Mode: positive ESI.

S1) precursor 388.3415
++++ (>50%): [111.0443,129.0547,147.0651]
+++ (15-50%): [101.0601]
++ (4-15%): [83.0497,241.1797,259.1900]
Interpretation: The ion is C22H46NO4+. Likely class: Fatty Acyls. (p = 1.00). Retention 7.8 min.
Peaks: 259.1900 C14H27O4+ | 147.0651 C6H11O4+ | 129.0547 C6H9O3+ | 111.0443 C6H7O2+ | 101.0601 C5H9O2+ | 83.0497 C5H7O+

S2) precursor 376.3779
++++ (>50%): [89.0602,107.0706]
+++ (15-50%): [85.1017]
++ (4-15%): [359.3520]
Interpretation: Ion C22H50NO3+, likely [M+NH4]+ of C22H46O3; structure open. (p = 0.94). Retention 8.5 min.
Ranked candidates for C22H46O3 [M+NH4]+: 2-(2-octadecoxyethoxy)ethanol, CCCCCCCCCCCCCCCCCCOCCOCCO 42% | 2-[2-(16-methylheptadecoxy)ethoxy]ethanol, CC(C)CCCCCCCCCCCCCCCOCCOCCO 16% | none of these 42%
Peaks: 359.3520 C22H47O3+ (loss of NH3) | 107.0706 C4H11O3+ | 85.1017 C6H13+

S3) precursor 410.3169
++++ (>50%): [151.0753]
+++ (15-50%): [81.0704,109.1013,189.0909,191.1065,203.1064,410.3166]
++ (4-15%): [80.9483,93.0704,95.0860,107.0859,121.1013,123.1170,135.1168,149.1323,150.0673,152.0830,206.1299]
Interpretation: The ion is best explained as C28H42O2+. Retention 8.0 min.
Peaks: 410.3166 C28H42O2+ precursor | 206.1299 C13H18O2+• | 203.1064 C13H15O2+ | 191.1065 C12H15O2+ | 189.0909 C12H13O2+ | 152.0830 C9H12O2+• | 151.0753 C9H11O2+ | 150.0673 C9H10O2+• | 149.1323 C11H17+ | 135.1168 C10H15+ | 123.1170 C9H15+ | 121.1013 C9H13+ | 109.1013 C8H13+ | 107.0859 C8H11+ | 95.0860 C7H11+ | 93.0704 C7H9+ | 81.0704 C6H9+

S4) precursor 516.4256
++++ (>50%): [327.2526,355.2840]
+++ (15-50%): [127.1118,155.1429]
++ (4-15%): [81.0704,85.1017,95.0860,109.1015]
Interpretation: Ion C29H58NO6+, likely [M+NH4]+ of C29H54O6; structure open. Likely class: Glycerolipids. (p = 0.97). Retention 7.4 min.
Peaks: 355.2840 C21H39O4+ | 327.2526 C19H35O4+ | 155.1429 C10H19O+ | 127.1118 C8H15O+ | 109.1015 C8H13+ | 95.0860 C7H11+ | 85.1017 C6H13+ | 81.0704 C6H9+

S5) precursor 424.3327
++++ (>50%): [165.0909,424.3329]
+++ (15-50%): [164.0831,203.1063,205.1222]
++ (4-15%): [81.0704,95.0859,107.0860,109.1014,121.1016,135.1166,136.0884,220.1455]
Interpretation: Precursor ion composition C29H44O2+; no structure assigned. Retention 8.3 min.
Peaks: 424.3329 C29H44O2+ precursor | 205.1222 C13H17O2+ | 203.1063 C13H15O2+ | 165.0909 C10H13O2+ | 164.0831 C10H12O2+• | 135.1166 C10H15+ | 121.1016 C9H13+ | 109.1014 C8H13+ | 107.0860 C8H11+ | 95.0859 C7H11+ | 81.0704 C6H9+

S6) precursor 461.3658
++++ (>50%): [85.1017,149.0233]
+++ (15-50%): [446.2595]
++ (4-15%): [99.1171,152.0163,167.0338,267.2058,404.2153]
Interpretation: Ion C29H49O4+, likely [M+H]+ of C29H48O4; structure open. (p = 0.92). Retention 7.5 min.
Peaks: 167.0338 C8H7O4+ | 149.0233 C8H5O3+ | 99.1171 C7H15+ | 85.1017 C6H13+

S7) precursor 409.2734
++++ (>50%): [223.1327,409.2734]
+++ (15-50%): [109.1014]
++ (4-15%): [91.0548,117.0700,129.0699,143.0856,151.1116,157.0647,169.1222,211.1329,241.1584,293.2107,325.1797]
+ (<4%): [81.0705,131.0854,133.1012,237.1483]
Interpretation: The ion is C27H37O3+. (p = 0.98). Retention 7.6 min.
Peaks: 409.2734 C27H37O3+ precursor | 325.1797 C21H25O3+ (loss of C6H12) | 293.2107 C18H29O3+ | 241.1584 C17H21O+ | 237.1483 C14H21O3+ | 223.1327 C13H19O3+ | 211.1329 C12H19O3+ | 169.1222 C10H17O2+ | 157.0647 C11H9O+ | 151.1116 C10H15O+ | 143.0856 C11H11+ | 133.1012 C10H13+ | 131.0854 C10H11+ | 129.0699 C10H9+ | 117.0700 C9H9+ | 109.1014 C8H13+ | 91.0548 C7H7+ | 81.0705 C6H9+

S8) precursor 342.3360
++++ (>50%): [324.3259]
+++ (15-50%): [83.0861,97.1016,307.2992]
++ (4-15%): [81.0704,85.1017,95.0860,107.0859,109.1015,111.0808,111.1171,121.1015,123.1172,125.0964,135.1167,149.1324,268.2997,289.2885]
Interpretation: The ion is C21H44NO2+. (p = 1.00). Retention 7.5 min.
Peaks: 324.3259 C21H42NO+ (loss of H2O) | 307.2992 C21H39O+ (loss of H2O + NH3) | 289.2885 C21H37+ (loss of 2 H2O + NH3) | 268.2997 C18H38N+ (loss of C3H6O2) | 149.1324 C11H17+ | 135.1167 C10H15+ | 125.0964 C8H13O+ | 123.1172 C9H15+ | 121.1015 C9H13+ | 111.1171 C8H15+ | 111.0808 C7H11O+ | 109.1015 C8H13+ | 107.0859 C8H11+ | 97.1016 C7H13+ | 95.0860 C7H11+ | 85.1017 C6H13+ | 83.0861 C6H11+ | 81.0704 C6H9+

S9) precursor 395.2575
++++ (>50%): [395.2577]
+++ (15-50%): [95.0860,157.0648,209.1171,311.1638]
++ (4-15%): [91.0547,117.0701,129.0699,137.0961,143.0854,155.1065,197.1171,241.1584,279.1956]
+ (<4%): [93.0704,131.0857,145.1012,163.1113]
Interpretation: Tentative composition C26H35O3+. (p = 0.79). Retention 7.5 min.
Peaks: 395.2577 C26H35O3+ precursor | 311.1638 C20H23O3+ (loss of C6H12) | 279.1956 C17H27O3+ | 241.1584 C17H21O+ | 209.1171 C12H17O3+ | 197.1171 C11H17O3+ | 163.1113 C11H15O+ | 157.0648 C11H9O+ | 155.1065 C9H15O2+ | 145.1012 C11H13+ | 143.0854 C11H11+ | 137.0961 C9H13O+ | 131.0857 C10H11+ | 129.0699 C10H9+ | 117.0701 C9H9+ | 95.0860 C7H11+ | 93.0704 C7H9+ | 91.0547 C7H7+

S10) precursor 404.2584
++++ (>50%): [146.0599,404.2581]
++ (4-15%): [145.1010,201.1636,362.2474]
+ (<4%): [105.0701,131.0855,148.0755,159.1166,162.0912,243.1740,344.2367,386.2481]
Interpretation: Tentative composition C27H34NO2+. (p = 0.75). Retention 7.3 min.
Peaks: 404.2581 C27H34NO2+ precursor | 386.2481 C27H32NO+ (loss of H2O) | 362.2474 C25H32NO+ (loss of C2H2O) | 344.2367 C25H30N+ (loss of C2H4O2) | 243.1740 C17H23O+ | 201.1636 C15H21+ | 162.0912 C10H12NO+ | 159.1166 C12H15+ | 148.0755 C9H10NO+ | 146.0599 C9H8NO+ | 145.1010 C11H13+ | 131.0855 C10H11+ | 105.0701 C8H9+

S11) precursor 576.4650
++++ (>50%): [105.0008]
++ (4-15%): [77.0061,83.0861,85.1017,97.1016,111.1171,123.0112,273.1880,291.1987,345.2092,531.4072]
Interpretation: Ion C32H66NO5S+, likely [M+NH4]+ of C32H62O5S; structure open. (p = 0.95). Retention 7.3 min.
Peaks: 531.4072 C30H59O5S+ (loss of C2H7N) | 291.1987 C15H31O3S+ | 273.1880 C15H29O2S+ | 123.0112 C3H7O3S+ | 111.1171 C8H15+ | 105.0008 C3H5O2S+ | 97.1016 C7H13+ | 85.1017 C6H13+ | 83.0861 C6H11+ | 77.0061 C2H5OS+

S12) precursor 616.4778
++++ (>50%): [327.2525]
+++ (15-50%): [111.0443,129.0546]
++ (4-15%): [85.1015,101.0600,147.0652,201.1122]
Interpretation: Ion C34H66NO8+, likely [M+NH4]+ of C34H62O8; structure open. Likely class: Fatty Acyls. (p = 0.98). Retention 8.6 min.
Peaks: 327.2525 C19H35O4+ | 201.1122 C10H17O4+ | 147.0652 C6H11O4+ | 129.0546 C6H9O3+ | 111.0443 C6H7O2+ | 101.0600 C5H9O2+ | 85.1015 C6H13+

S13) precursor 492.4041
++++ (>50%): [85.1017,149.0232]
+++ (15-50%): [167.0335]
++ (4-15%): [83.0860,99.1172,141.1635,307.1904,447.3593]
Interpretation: Ion C30H54NO4+, likely [M+NH4]+ of C30H50O4; structure open. Likely class: Benzene and substituted derivatives. (p = 0.94). Retention 8.8 min.
Ranked candidates for C30H50O4 [M+NH4]+: Diundecyl phthalate, CCCCCCCCCCCOC(=O)c1ccccc1C(=O)OCCCCCCCCCCC 4% | bis(9-methyldecyl) benzene-1,4-dicarboxylate, CC(C)CCCCCCCCOC(=O)c1ccc(C(=O)OCCCCCCCCC(C)C)cc1 3% | CCCCCCCCCCCCOC(=O)c1ccc(C(=O)OCCCCCCCCCC)cc1 (in silico) 3% | none of these 90%
Peaks: 307.1904 C18H27O4+ | 167.0335 C8H7O4+ | 149.0232 C8H5O3+ | 141.1635 C10H21+ | 99.1172 C7H15+ | 85.1017 C6H13+ | 83.0860 C6H11+

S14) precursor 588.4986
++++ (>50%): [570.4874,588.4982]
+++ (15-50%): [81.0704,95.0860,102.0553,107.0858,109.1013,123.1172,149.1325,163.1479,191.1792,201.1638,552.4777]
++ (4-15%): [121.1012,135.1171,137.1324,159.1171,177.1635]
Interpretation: Ion C37H66NO4+, likely [M+H]+ of C37H65NO4; structure open. (p = 0.88). Retention 7.9 min.
Ranked candidates for C37H65NO4 [M+H]+: CC(=O)NCC(O)C(O)C(O)CCC(C)C1CCC2(C)C1CCC1(C)C2CCC2C3(C)CCCC(C)(C)C3CCC21C (in silico) 15% | CC(=O)OC(CN)C(O)C(O)CCC(C)C1CCC2(C)C1CCC1(C)C2CCC2C3(C)CCCC(C)(C)C3CCC21C 7% | none of these 78%
Peaks: 588.4982 C37H66NO4+ precursor | 570.4874 C37H64NO3+ (loss of H2O) | 552.4777 C37H62NO2+ (loss of 2 H2O) | 201.1638 C15H21+ | 191.1792 C14H23+ | 177.1635 C13H21+ | 163.1479 C12H19+ | 159.1171 C12H15+ | 149.1325 C11H17+ | 137.1324 C10H17+ | 135.1171 C10H15+ | 123.1172 C9H15+ | 121.1012 C9H13+ | 109.1013 C8H13+ | 107.0858 C8H11+ | 102.0553 C4H8NO2+ | 95.0860 C7H11+ | 81.0704 C6H9+

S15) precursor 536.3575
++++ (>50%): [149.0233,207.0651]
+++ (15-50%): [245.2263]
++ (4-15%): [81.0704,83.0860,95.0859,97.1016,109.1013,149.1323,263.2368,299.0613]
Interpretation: Ion C30H50NO7+, likely [M+NH4]+ of C30H46O7; structure open. (p = 0.92). Retention 7.3 min.
Peaks: 263.2368 C18H31O+ | 245.2263 C18H29+ | 207.0651 C11H11O4+ | 149.1323 C11H17+ | 149.0233 C8H5O3+ | 109.1013 C8H13+ | 97.1016 C7H13+ | 95.0859 C7H11+ | 83.0860 C6H11+ | 81.0704 C6H9+

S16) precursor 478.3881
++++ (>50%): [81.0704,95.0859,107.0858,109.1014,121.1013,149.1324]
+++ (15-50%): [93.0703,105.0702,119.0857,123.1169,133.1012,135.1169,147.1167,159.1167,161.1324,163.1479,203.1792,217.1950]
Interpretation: The ion is C29H52NO4+. (p = 0.99). Retention 8.0 min.
Peaks: 217.1950 C16H25+ | 203.1792 C15H23+ | 163.1479 C12H19+ | 161.1324 C12H17+ | 159.1167 C12H15+ | 149.1324 C11H17+ | 147.1167 C11H15+ | 135.1169 C10H15+ | 133.1012 C10H13+ | 123.1169 C9H15+ | 121.1013 C9H13+ | 119.0857 C9H11+ | 109.1014 C8H13+ | 107.0858 C8H11+ | 105.0702 C8H9+ | 95.0859 C7H11+ | 93.0703 C7H9+ | 81.0704 C6H9+

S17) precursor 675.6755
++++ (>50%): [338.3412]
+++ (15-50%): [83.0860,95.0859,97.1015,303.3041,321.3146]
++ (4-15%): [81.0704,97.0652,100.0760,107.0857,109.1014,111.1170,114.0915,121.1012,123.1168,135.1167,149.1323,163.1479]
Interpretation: The ion is C44H87N2O2+. Likely class: Fatty Acyls. (p = 0.99). Retention 8.0 min.
Peaks: 338.3412 C22H44NO+ | 321.3146 C22H41O+ | 303.3041 C22H39+ | 163.1479 C12H19+ | 149.1323 C11H17+ | 135.1167 C10H15+ | 123.1168 C9H15+ | 121.1012 C9H13+ | 114.0915 C6H12NO+ | 111.1170 C8H15+ | 109.1014 C8H13+ | 107.0857 C8H11+ | 100.0760 C5H10NO+ | 97.1015 C7H13+ | 97.0652 C6H9O+ | 95.0859 C7H11+ | 83.0860 C6H11+ | 81.0704 C6H9+

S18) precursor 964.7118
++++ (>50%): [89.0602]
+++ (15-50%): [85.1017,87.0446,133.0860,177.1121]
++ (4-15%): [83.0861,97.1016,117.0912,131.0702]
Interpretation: Ion C48H102NO17+, likely [M+NH4]+ of C48H98O17; structure open. (p = 0.96). Retention 7.5 min.
Ranked candidates for C48H98O17 [M+NH4]+: CCCCCCCCCCCCCCCCOCCOCCOCCOCCOCCOCCOCCOCCOCCOCCOCCOCCOCCOCCOCCOCCO 30% | none of these 70%
Peaks: 177.1121 C8H17O4+ | 133.0860 C6H13O3+ | 131.0702 C6H11O3+ | 117.0912 C6H13O2+ | 97.1016 C7H13+ | 89.0602 C4H9O2+ | 87.0446 C4H7O2+ | 85.1017 C6H13+ | 83.0861 C6H11+

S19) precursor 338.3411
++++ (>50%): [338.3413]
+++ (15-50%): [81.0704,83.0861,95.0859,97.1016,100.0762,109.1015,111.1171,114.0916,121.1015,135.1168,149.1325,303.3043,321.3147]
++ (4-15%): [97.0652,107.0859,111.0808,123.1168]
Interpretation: Ion C22H44NO+, likely [M+H]+ of C22H43NO; structure open. Likely class: Fatty Acyls. (p = 0.97). Retention 8.2 min.
Peaks: 338.3413 C22H44NO+ precursor | 321.3147 C22H41O+ (loss of NH3) | 303.3043 C22H39+ (loss of H2O + NH3) | 149.1325 C11H17+ | 135.1168 C10H15+ | 123.1168 C9H15+ | 121.1015 C9H13+ | 114.0916 C6H12NO+ | 111.1171 C8H15+ | 111.0808 C7H11O+ | 109.1015 C8H13+ | 107.0859 C8H11+ | 100.0762 C5H10NO+ | 97.1016 C7H13+ | 97.0652 C6H9O+ | 95.0859 C7H11+ | 83.0861 C6H11+ | 81.0704 C6H9+

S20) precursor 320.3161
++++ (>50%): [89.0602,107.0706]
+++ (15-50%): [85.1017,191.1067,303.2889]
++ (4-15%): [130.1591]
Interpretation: Ion C18H42NO3+, likely [M+NH4]+ of C18H38O3; structure open. (p = 0.93). Retention 7.3 min.
Ranked candidates for C18H38O3 [M+NH4]+: 2-(2-tetradecoxyethoxy)ethanol, CCCCCCCCCCCCCCOCCOCCO 25% | CC(C)CCCCCCCCCCCOCCOCCO (in silico) 4% | none of these 71%
Peaks: 303.2889 C18H39O3+ (loss of NH3) | 107.0706 C4H11O3+ | 85.1017 C6H13+

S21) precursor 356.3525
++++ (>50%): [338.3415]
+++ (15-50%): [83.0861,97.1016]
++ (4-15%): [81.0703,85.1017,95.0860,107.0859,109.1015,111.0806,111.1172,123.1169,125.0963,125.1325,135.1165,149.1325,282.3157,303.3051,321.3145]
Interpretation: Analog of FA 22:1; mass difference +17.0265, +H3N. (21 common, 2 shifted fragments) That gives C22H46NO2+. Most simply ammonia added, most simply the ammonium adduct of the same compound, position undetermined. The formula is firmer than the structure. Retention 7.8 min.
Peaks: 338.3415 C22H44NO+ (loss of H2O) | 321.3145 C22H41O+ (loss of H2O + NH3) | 303.3051 C22H39+ (loss of 2 H2O + NH3) | 149.1325 C11H17+ | 135.1165 C10H15+ | 125.1325 C9H17+ | 123.1169 C9H15+ | 111.1172 C8H15+ | 111.0806 C7H11O+ | 109.1015 C8H13+ | 107.0859 C8H11+ | 97.1016 C7H13+ | 95.0860 C7H11+ | 85.1017 C6H13+ | 83.0861 C6H11+ | 81.0703 C6H9+

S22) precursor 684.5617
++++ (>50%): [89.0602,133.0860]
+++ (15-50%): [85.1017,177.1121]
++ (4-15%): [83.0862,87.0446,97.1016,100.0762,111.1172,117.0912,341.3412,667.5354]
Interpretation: The ion is C36H78NO10+. Likely class: Organooxygen compounds. (p = 0.99). Retention 8.4 min.
Peaks: 667.5354 C36H75O10+ (loss of NH3) | 341.3412 C22H45O2+ | 117.0912 C6H13O2+ | 111.1172 C8H15+ | 97.1016 C7H13+ | 87.0446 C4H7O2+ | 85.1017 C6H13+ | 83.0862 C6H11+

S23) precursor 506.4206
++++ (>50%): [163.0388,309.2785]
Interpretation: Unknown. Retention 8.0 min.

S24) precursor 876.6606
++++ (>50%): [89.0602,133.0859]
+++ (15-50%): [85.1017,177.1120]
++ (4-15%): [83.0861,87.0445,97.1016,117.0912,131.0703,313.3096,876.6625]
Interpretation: Ion C44H94NO15+, likely [M+NH4]+ of C44H90O15; structure open. Likely class: Organooxygen compounds. (p = 0.96). Retention 7.6 min.
Ranked candidates for C44H90O15 [M+NH4]+: CCCCCCCCCCCCCCCCOCCOCCOCCOCCOCCOCCOCCOCCOCCOCCOCCOCCOCCOCCO 43% | none of these 57%
Peaks: 876.6625 C44H94NO15+ precursor | 313.3096 C20H41O2+ | 177.1120 C8H17O4+ | 133.0859 C6H13O3+ | 131.0703 C6H11O3+ | 117.0912 C6H13O2+ | 97.1016 C7H13+ | 89.0602 C4H9O2+ | 87.0445 C4H7O2+ | 85.1017 C6H13+ | 83.0861 C6H11+

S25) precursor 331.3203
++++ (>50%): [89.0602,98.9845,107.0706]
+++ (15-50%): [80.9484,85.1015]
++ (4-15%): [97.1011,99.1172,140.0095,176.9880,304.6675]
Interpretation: Ion C20H43O3+, likely [M+H]+ of C20H42O3; structure open. (p = 0.98). Retention 7.8 min.
Ranked candidates for C20H42O3 [M+H]+: 2-(2-hexadecoxyethoxy)ethanol, CCCCCCCCCCCCCCCCOCCOCCO 46% | 1-O-hexadecyl-2-O-methyl-glycerol, CCCCCCCCCCCCCCCCOCC(CO)OC 6% | none of these 48%
Peaks: 107.0706 C4H11O3+ | 99.1172 C7H15+ | 97.1011 C7H13+ | 85.1015 C6H13+

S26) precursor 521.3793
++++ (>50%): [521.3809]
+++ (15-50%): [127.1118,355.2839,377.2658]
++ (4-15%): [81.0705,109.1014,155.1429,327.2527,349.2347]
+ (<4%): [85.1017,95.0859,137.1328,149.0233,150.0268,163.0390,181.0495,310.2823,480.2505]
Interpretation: Ion C29H54NaO6+, likely [M+Na]+ of C29H54O6; structure open. Likely class: Glycerolipids. (p = 0.96). Retention 7.5 min.
Peaks: 521.3809 C29H54NaO6+ precursor | 377.2658 C21H38NaO4+ | 349.2347 C19H34NaO4+ | 327.2527 C19H35O4+ | 181.0495 C9H9O4+ | 163.0390 C9H7O3+ | 155.1429 C10H19O+ | 149.0233 C8H5O3+ | 137.1328 C10H17+ | 127.1118 C8H15O+ | 109.1014 C8H13+ | 95.0859 C7H11+ | 85.1017 C6H13+ | 81.0705 C6H9+

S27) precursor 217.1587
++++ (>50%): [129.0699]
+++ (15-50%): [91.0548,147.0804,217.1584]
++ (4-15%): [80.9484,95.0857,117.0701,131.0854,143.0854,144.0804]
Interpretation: The ion is C15H21O+. Likely class: Cinnamaldehydes. (p = 1.00). Retention 11.5 min.
Peaks: 217.1584 C15H21O+ precursor | 147.0804 C10H11O+ (loss of C5H10) | 143.0854 C11H11+ (loss of C4H10O) | 131.0854 C10H11+ (loss of C5H10O) | 129.0699 C10H9+ (loss of C5H12O) | 117.0701 C9H9+ | 95.0857 C7H11+ | 91.0548 C7H7+

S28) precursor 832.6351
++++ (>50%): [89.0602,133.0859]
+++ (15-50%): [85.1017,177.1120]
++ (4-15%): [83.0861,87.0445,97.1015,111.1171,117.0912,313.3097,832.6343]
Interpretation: Ion C42H90NO14+, likely [M+NH4]+ of C42H86O14; structure open. Likely class: Organooxygen compounds. (p = 0.96). Retention 7.6 min.
Ranked candidates for C42H86O14 [M+NH4]+: CCCCCCCCCCCCCCCCOCCOCCOCCOCCOCCOCCOCCOCCOCCOCCOCCOCCOCCO 30% | none of these 70%
Peaks: 832.6343 C42H90NO14+ precursor | 313.3097 C20H41O2+ | 177.1120 C8H17O4+ | 133.0859 C6H13O3+ | 117.0912 C6H13O2+ | 111.1171 C8H15+ | 97.1015 C7H13+ | 89.0602 C4H9O2+ | 87.0445 C4H7O2+ | 85.1017 C6H13+ | 83.0861 C6H11+

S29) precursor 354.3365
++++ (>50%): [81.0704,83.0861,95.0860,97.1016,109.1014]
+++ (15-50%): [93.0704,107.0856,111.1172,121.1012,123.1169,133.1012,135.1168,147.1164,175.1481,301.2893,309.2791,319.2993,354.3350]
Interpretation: The ion is C22H44NO2+. (p = 0.96). Retention 7.2 min.
Peaks: 354.3350 C22H44NO2+ precursor | 319.2993 C22H39O+ (loss of H2O + NH3) | 309.2791 C20H37O2+ (loss of C2H7N) | 301.2893 C22H37+ (loss of 2 H2O + NH3) | 175.1481 C13H19+ | 147.1164 C11H15+ | 135.1168 C10H15+ | 133.1012 C10H13+ | 123.1169 C9H15+ | 121.1012 C9H13+ | 111.1172 C8H15+ | 109.1014 C8H13+ | 107.0856 C8H11+ | 97.1016 C7H13+ | 95.0860 C7H11+ | 93.0704 C7H9+ | 83.0861 C6H11+ | 81.0704 C6H9+

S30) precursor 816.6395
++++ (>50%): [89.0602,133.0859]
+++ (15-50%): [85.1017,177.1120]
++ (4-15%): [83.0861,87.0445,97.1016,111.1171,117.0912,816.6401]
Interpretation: Ion C42H90NO13+, likely [M+NH4]+ of C42H86O13; structure open. Likely class: Organooxygen compounds. (p = 0.97). Retention 8.2 min.
Ranked candidates for C42H86O13 [M+NH4]+: CCCCCCCCCCCCCCCCCCOCCOCCOCCOCCOCCOCCOCCOCCOCCOCCOCCOCCO 30% | none of these 70%
Peaks: 816.6401 C42H90NO13+ precursor | 177.1120 C8H17O4+ | 133.0859 C6H13O3+ | 117.0912 C6H13O2+ | 111.1171 C8H15+ | 97.1016 C7H13+ | 89.0602 C4H9O2+ | 87.0445 C4H7O2+ | 85.1017 C6H13+ | 83.0861 C6H11+

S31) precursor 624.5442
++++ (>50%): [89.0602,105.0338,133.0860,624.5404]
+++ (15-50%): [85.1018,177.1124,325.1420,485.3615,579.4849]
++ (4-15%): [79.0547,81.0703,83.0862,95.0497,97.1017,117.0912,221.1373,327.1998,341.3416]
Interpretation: Ion C34H74NO8+, likely [M+NH4]+ of C34H70O8; structure open. (p = 0.90). Retention 8.4 min.
Ranked candidates for C34H70O8 [M+NH4]+: CCCCCCCCCCCCCCCCCCCCOCCOCCOCCOCCOCCOCCOCCO (in silico) 16% | CC(C)CCCC(C)CCCC(C)CCCC(C)CCOCCOCCOCCOCCOCCOCCOCCO 6% | none of these 78%
Peaks: 624.5404 C34H74NO8+ precursor | 579.4849 C32H67O8+ (loss of C2H7N) | 341.3416 C22H45O2+ | 327.1998 C14H31O8+ | 117.0912 C6H13O2+ | 105.0338 C7H5O+ | 97.1017 C7H13+ | 95.0497 C6H7O+ | 85.1018 C6H13+ | 83.0862 C6H11+ | 81.0703 C6H9+ | 79.0547 C6H7+

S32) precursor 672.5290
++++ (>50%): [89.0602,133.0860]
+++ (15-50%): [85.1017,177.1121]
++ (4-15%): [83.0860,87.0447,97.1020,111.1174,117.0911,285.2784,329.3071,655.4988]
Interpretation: Ion C34H74NO11+, likely [M+NH4]+ of C34H70O11; structure open. Likely class: Organooxygen compounds. (p = 0.97). Retention 7.3 min.
Ranked candidates for C34H70O11 [M+NH4]+: CCCCCCCCCCCCCCOCCOCCOCCOCCOCCOCCOCCOCCOCCOCCO 50% | none of these 50%
Peaks: 655.4988 C34H71O11+ (loss of NH3) | 285.2784 C18H37O2+ | 177.1121 C8H17O4+ | 133.0860 C6H13O3+ | 117.0911 C6H13O2+ | 111.1174 C8H15+ | 97.1020 C7H13+ | 89.0602 C4H9O2+ | 87.0447 C4H7O2+ | 85.1017 C6H13+ | 83.0860 C6H11+

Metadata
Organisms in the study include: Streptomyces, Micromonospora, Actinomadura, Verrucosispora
Mass spectrometer: Q Exactive
Material: bacterial culture crude extract
Method: Q Exactive, C18, positive mode
Strain: PTE-024
Time: 7 days
Extract: ethyl acetate
Medium: medium A1
Title: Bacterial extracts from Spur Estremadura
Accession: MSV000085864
